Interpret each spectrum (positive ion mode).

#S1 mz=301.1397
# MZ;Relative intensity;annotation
81.070;25;C6H9+
83.061;17;C4H7N2+
84.045;84;C4H6NO+
84.081;6;C5H10N+
85.065;14;C5H9O+
91.054;7;C7H7+
93.070;6;C7H9+
95.049;7;C6H7O+
101.071;20;C4H9N2O+
102.055;14;C4H8NO2+ (C9H13NO4 lost)
109.065;39;C7H9O+ (C6H12N2O5 lost)
121.065;6;C8H9O+ (C5H12N2O5 lost)
126.091;12;C7H12NO+ (C6H9NO5 lost)
127.076;33;C7H11O2+ (C6H10N2O4 lost)
128.071;7;C6H10NO2+ (C7H11NO4 lost)
129.066;57;C5H9N2O2+ (C8H12O4 lost)
130.050;85;C5H8NO3+ (C8H13NO3 lost)
137.060;100;C8H9O2+ (C5H12N2O4 lost)
142.087;8;C7H12NO2+ (C6H9NO4 lost)
147.077;25;C5H11N2O3+ (C8H10O3 lost)
154.087;46;C8H12NO2+ (C5H9NO4 lost)
155.071;26;C8H11O3+ (C5H10N2O3 lost)
158.118;7;C8H16NO2+ (C5H5NO4 lost)
172.097;89;C8H14NO3+ (C5H7NO3 lost)
173.081;9;C8H13O4+ (C5H8N2O2 lost)
191.070;9;C11H11O3+ (C2H10N2O3 lost)
198.149;7;C11H20NO2+ (C2HNO4 lost)
237.126;9;
238.108;22;C12H16NO4+ (CH5NO2 lost)
247.109;6;
256.118;15;C12H18NO5+ (CH3NO lost)
265.119;25;C13H17N2O4+ (2 H2O lost)
283.130;22;
283.169;9;
284.115;8;
301.144;16;
Assignment: Ion formula C13H21N2O6+; adduct and structure open. Class: Carboxylic acids and derivatives. Eluted at 158 s.

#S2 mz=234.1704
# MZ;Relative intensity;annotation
83.086;5;C6H11+ (C5H13NO4 lost)
86.060;2;C4H8NO+ (C7H16O3 lost)
88.076;56;C4H10NO+ (C7H14O3 lost)
93.070;3;C7H9+ (C4H15NO4 lost)
104.070;4;
106.086;100;C4H12NO2+ (C7H12O2 lost)
173.118;28;C9H17O3+ (C2H7NO lost)
206.045;2;
216.123;2;
216.159;5;C11H22NO3+ (H2O lost)
234.171;25;C11H24NO4+ precursor
Assignment: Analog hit: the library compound | O=C(CCCCCCCCCO)N(CCO)CCO | [M+H]+ | delta -42.0470 | -C3H6. So [M+H]+ of C11H23NO4. Most simply C3H6 fewer (shorter chain), position undetermined. The link is tentative. Eluted at 162 s.

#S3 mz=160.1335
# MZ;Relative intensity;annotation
83.086;21;C6H11+ (C2H7NO2 lost)
97.101;37;C7H13+ (CH5NO2 lost)
100.076;3;
107.086;5;
113.964;3;
124.112;22;C8H14N+ (2 H2O lost)
125.096;22;C8H13O+ (H2O + NH3 lost)
128.071;9;
142.123;100;C8H16NO+ (H2O lost)
143.107;14;C8H15O2+ (NH3 lost)
160.134;20;C8H18NO2+ precursor
Assignment: Level 2: Pregabalin | C8H17NO2 | [M+H]+ | CC(C)CC(CN)CC(=O)O Ambiguous: 8-aminooctanoic acid (NCCCCCCCC(=O)O) fits too. Belongs to Organic acids and derivatives > Carboxylic acids and derivatives. Eluted at 162 s.

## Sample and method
Source given for the study: environmental samples
MS platform: Q Exactive
Study design: Non-targeted LC-MS/MS of solid-phase extracted (PPL) dissolved organic matter from coastal water and sea spray aerosol filters near the polluted river, compared with a reference pier site. The study asks whether anthropogenic chemicals and bacteria from coastal water pollution transfer to coastal aerosol.
Material: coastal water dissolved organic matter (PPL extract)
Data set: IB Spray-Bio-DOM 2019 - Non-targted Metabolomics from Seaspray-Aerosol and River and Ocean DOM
